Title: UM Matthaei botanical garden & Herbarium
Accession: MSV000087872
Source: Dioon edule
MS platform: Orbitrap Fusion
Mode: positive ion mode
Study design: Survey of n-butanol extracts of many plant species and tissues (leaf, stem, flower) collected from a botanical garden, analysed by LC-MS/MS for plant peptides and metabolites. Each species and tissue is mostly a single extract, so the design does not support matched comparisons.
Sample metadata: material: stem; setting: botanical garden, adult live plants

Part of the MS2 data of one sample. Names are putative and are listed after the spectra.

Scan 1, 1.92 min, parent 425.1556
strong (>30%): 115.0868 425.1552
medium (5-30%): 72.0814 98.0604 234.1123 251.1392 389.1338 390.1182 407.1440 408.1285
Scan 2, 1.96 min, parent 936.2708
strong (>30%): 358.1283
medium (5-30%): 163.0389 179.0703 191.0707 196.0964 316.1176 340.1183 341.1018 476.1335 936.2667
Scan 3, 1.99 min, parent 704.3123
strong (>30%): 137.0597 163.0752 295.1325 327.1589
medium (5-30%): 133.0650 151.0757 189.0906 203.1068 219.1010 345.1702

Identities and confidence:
1 (425.1556): Ion C19H25N2O9+, likely [M+H]+ of C19H24N2O9; structure open.
Peak assignments: 72.0814 C4H10N+; 98.0604 C5H8NO+; 115.0868 C5H11N2O+; 234.1123 C13H16NO3+ (loss of C6H9NO6); 251.1392 C13H19N2O3+ (loss of C6H6O6); 389.1338 C19H21N2O7+ (loss of 2 H2O); 390.1182 C19H20NO8+ (loss of H2O + NH3); 407.1440 C19H23N2O8+ (loss of H2O); 408.1285 C19H22NO9+ (loss of NH3); 425.1552 C19H25N2O9+ precursor
2 (936.2708): No confident match or formula.
3 (704.3123): Ion C32H50NO16+, likely [M+NH4]+ of C32H46O16; structure open. Likely class: Lignan glycosides.
Structure candidates for C32H46O16 [M+NH4]+, most likely first: Secoisolariciresinol diglucoside, COc1cc(CC(COC2OC(CO)C(O)C(O)C2O)C(COC2OC(CO)C(O)C(O)C2O)Cc2ccc(O)c(OC)c2)ccc1O: 0.30; COc1cc(CC(C)(OC2OC(CO)C(O)C(O)C2O)C(C)(Cc2ccc(O)c(OC)c2)OC2OC(CO)C(O)C(O)C2O)ccc1O: 0.05; none of these: 0.65
Peak assignments: 133.0650 C9H9O+; 137.0597 C8H9O2+; 151.0757 C9H11O2+; 163.0752 C10H11O2+; 189.0906 C12H13O2+; 203.1068 C13H15O2+; 219.1010 C13H15O3+; 295.1325 C19H19O3+; 327.1589 C20H23O4+; 345.1702 C20H25O5+
